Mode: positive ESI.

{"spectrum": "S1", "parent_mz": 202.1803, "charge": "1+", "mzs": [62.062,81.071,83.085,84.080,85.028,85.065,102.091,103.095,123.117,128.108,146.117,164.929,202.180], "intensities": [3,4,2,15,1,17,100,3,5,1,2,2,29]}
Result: Assigned ions: 123.117 C9H15+, 102.091 C5H12NO+, 85.065 C5H9O+, 84.080 C5H10N+. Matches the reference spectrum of 4-Hydroxy-1-(2-hydroxyethyl)-2,2,6,6-tetramethylpiperidine. Formula C11H23NO2, ion [M+H]+, structure CC1(C)CC(O)CC(C)(C)N1CCO. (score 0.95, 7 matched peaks). RT 17 s.

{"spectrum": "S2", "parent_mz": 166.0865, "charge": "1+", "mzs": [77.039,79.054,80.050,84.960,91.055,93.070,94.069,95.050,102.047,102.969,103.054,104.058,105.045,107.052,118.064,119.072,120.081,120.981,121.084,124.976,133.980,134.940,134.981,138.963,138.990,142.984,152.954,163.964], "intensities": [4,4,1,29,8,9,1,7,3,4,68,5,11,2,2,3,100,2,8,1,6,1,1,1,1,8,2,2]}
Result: Fragment formulas: 120.081 C8H10N+, 103.054 C8H7+. Phenylalanine, NC(Cc1ccccc1)C(=O)O; C9H11NO2, [M+H]+. No standard was run. Class: Carboxylic acids and derivatives. RT 30 s.
Candidates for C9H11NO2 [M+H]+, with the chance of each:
- Phenylalanine, NC(Cc1ccccc1)C(=O)O 91%
- not listed 9%

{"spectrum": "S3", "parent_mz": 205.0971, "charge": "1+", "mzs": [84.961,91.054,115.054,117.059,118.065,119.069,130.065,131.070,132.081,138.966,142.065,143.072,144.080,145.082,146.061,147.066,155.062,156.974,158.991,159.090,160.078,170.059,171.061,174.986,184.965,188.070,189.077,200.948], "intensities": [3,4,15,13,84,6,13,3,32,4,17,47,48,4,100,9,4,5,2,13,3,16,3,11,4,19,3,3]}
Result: Assigned ions: 146.061 C9H8NO+, 144.080 C10H10N+, 118.065 C8H8N+. Level 2: Tryptophan | C11H12N2O2 | [M+H]+ | NC(Cc1c[nH]c2ccccc12)C(=O)O Isomers are not excluded. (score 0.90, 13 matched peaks). RT 49 s.

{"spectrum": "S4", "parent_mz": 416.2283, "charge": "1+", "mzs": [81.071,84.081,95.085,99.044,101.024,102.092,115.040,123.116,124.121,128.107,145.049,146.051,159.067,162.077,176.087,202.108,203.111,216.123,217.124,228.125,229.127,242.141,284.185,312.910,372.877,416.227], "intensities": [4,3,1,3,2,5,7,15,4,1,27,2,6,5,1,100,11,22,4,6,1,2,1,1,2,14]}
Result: Fragment formulas: 216.123 C10H18NO4+, 202.108 C9H16NO4+, 145.049 C6H9O4+, 123.116 C9H15+. Likely formula C20H33NO8 ([M+H]+, ion C20H34NO8+). RT 177 s.
Candidates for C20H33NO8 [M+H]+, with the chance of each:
- COC(=O)CCC(=O)OC1CC(C)(C)N(CCOC(=O)CCC(=O)O)C(C)(C)C1 (in silico) 21%
- not listed 79%

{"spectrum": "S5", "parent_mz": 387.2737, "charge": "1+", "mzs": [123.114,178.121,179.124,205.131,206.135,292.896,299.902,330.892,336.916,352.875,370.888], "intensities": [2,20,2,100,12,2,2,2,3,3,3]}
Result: The ion is C20H36N4NaO2+. RT 218 s.

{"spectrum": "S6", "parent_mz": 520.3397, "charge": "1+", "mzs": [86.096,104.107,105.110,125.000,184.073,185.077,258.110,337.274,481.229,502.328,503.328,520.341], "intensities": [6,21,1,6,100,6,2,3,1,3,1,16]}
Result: Main product ions: 184.073 C5H15NO4P+, 104.107 C5H14NO+. [M+H]+ of LPC 18:2, C26H50NO7P (rule-based lipid annotation). RT 373 s.

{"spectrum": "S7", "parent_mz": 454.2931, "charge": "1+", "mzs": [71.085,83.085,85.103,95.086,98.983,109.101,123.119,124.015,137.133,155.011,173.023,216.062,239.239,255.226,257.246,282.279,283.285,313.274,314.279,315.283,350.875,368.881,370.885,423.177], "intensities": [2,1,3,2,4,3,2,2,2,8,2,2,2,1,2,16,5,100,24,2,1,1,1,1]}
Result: Main product ions: 313.274 C19H37O3+, 282.279 C18H36NO+, 155.011 C3H8O5P+. [M+H]+ of LPE 16:0, C21H44NO7P (rule-based lipid annotation). The spectrum gives chain length, not branching or attachment site. RT 383 s.

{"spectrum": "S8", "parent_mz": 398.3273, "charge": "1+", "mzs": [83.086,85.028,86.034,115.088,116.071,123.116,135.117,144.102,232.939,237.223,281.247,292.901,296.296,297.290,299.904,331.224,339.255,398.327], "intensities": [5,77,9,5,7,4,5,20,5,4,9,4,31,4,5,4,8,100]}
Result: acylcarnitine; CAR 16:1; C23H43NO4; [M+H]+. The chain is known only by its carbons and double bonds. RT 383 s.

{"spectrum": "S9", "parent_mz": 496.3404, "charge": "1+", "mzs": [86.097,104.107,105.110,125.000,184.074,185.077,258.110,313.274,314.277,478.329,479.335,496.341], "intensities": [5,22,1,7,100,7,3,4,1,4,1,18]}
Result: Assigned ions: 184.074 C5H15NO4P+, 104.107 C5H14NO+. LPC 16:0, C24H50NO7P, [M+H]+; lysophosphatidylcholine by its class-specific fragments. Branching and the place of the chain on the backbone are not determined. RT 384 s.

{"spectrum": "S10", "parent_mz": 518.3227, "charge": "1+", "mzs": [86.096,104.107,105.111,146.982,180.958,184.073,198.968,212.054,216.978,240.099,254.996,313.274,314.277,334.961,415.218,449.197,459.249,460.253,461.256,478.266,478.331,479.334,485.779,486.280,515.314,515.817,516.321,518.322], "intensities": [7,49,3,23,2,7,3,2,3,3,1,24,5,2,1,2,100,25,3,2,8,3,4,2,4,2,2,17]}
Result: Level 3: C24H50NO7P | [M+Na]+ | LPC 16:0 or isomer. The spectrum gives chain length, not branching or attachment site. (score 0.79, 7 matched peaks). RT 385 s.

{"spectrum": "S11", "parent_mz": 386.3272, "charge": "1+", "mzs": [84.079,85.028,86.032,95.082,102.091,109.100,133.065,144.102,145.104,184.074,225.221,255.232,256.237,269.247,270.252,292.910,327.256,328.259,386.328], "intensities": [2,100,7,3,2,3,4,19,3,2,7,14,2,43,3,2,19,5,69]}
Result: Fragment formulas: 269.247 C17H33O2+, 255.232 C16H31O2+, 225.221 C15H29O+, 144.102 C7H14NO2+, 133.065 C9H9O+, 85.028 C4H5O2+. The ion is C22H44NO4+. Class: Fatty Acyls. RT 391 s.

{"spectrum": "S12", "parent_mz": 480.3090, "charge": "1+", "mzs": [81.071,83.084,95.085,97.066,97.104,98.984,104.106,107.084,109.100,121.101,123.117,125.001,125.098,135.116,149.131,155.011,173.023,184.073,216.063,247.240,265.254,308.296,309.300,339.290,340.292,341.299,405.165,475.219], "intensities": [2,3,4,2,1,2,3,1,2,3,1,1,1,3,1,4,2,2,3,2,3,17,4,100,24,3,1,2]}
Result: [M+H]+ of LPE 18:1, C23H46NO7P (rule-based lipid annotation). The chain is known only by its carbons and double bonds. RT 392 s.

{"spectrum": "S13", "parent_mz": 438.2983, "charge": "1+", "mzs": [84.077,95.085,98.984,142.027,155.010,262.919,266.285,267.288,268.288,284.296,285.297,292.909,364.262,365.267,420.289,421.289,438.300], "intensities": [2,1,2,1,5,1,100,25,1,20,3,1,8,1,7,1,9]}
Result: Fragments: 364.262 C18H39NO4P+, 266.285 C18H36N+. Likely formula C21H44NO6P ([M+H]+, ion C21H45NO6P+). RT 393 s.

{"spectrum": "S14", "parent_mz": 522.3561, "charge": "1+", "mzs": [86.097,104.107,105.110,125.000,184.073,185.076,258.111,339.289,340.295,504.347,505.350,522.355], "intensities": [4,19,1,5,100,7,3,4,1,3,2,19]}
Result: Assigned ions: 184.073 C5H15NO4P+, 125.000 C2H6O4P+, 104.107 C5H14NO+, 86.097 C5H12N+. LPC 18:1, C26H52NO7P, [M+H]+; lysophosphatidylcholine by its class-specific fragments. RT 394 s.

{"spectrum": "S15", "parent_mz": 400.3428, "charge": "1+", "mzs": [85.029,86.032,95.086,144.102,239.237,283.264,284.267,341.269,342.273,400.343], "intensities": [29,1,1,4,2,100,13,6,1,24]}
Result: Fragment formulas: 341.269 C20H37O4+, 283.264 C18H35O2+, 85.029 C4H5O2+. The ion is C23H46NO4+. RT 407 s.

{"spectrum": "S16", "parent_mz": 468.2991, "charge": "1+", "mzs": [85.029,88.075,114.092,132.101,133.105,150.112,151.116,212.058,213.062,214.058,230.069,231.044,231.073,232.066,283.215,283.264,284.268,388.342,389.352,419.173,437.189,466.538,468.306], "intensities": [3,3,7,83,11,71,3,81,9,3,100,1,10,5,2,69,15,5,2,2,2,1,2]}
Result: Fragments: 388.342 C22H46NO4+, 283.264 C18H35O2+, 230.069 C6H16NO6S+, 212.058 C6H14NO5S+, 150.112 C6H16NO3+, 132.101 C6H14NO2+. Likely formula C22H45NO7S ([M+H]+, ion C22H46NO7S+). RT 414 s.
Candidates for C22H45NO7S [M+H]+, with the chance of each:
- CCCCCCCCCCCCCCCC(=O)OCCN(CCO)CCOS(=O)(=O)O (in silico) 22%
- not listed 78%

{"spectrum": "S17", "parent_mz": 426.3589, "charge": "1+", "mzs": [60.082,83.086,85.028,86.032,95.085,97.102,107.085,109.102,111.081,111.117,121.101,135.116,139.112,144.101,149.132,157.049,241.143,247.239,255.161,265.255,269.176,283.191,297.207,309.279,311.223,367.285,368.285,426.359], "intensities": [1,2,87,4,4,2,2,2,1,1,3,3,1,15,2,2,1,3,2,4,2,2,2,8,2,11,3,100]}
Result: Main product ions: 144.101 C7H14NO2+, 85.028 C4H5O2+. [M+H]+ of CAR 18:1, C25H47NO4; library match, given at the level the spectrum supports. The chain is known only by its carbons and double bonds. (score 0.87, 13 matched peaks). RT 419 s.

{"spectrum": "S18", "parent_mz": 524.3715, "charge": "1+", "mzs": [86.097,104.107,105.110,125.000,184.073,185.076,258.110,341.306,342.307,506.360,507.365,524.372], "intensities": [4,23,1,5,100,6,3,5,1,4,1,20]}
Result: Fragment formulas: 184.073 C5H15NO4P+, 104.107 C5H14NO+. LPC 18:0, C26H54NO7P, [M+H]+; lysophosphatidylcholine by its class-specific fragments. Branching and the place of the chain on the backbone are not determined. RT 422 s.

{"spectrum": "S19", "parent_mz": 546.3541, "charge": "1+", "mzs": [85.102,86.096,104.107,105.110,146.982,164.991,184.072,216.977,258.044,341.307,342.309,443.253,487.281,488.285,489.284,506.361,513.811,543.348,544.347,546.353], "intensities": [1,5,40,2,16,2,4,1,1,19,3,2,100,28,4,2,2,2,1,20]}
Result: Main product ions: 487.281 C23H45NaO7P+, 146.982 C2H5NaO4P+, 104.107 C5H14NO+, 86.096 C5H12N+. [M+Na]+ of LPC 18:0, C26H54NO7P; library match, given at the level the spectrum supports. Branching and the place of the chain on the backbone are not determined. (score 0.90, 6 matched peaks). RT 423 s.

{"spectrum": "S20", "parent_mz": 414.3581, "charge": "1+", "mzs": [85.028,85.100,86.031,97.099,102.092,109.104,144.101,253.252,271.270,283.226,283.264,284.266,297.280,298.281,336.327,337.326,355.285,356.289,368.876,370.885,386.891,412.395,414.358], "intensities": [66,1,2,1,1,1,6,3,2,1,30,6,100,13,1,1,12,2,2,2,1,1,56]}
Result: Fragment formulas: 297.280 C19H37O2+, 85.028 C4H5O2+. Fragments are those of a acylcarnitine. Mass fits CAR 17:0, C24H47NO4, as [M+H]+. The spectrum gives chain length, not branching or attachment site. RT 430 s.

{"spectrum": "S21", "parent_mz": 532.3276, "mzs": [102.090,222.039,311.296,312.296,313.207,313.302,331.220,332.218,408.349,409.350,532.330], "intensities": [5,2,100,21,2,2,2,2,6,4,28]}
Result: Unassigned. RT 445 s.

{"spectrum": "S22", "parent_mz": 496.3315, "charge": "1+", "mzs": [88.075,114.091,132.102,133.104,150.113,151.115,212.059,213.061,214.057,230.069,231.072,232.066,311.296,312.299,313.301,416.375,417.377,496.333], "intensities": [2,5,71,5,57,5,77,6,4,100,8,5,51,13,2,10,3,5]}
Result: Fragments: 416.375 C24H50NO4+, 311.296 C20H39O2+, 230.069 C6H16NO6S+, 212.059 C6H14NO5S+, 150.113 C6H16NO3+, 132.102 C6H14NO2+. Likely formula C24H49NO7S ([M+H]+, ion C24H50NO7S+). RT 452 s.
Candidates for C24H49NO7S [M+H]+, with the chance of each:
- CCCCCCCCCCCCCCCCCC(=O)OCCN(CCO)CCOS(=O)(=O)O (in silico) 21%
- not listed 79%

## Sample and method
Source: Mus musculus
MS platform: impact
Preparation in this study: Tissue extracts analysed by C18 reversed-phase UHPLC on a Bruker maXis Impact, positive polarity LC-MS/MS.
Method: C18 RP-UHPLC positive maXis Impact
Material: vagina
Accession: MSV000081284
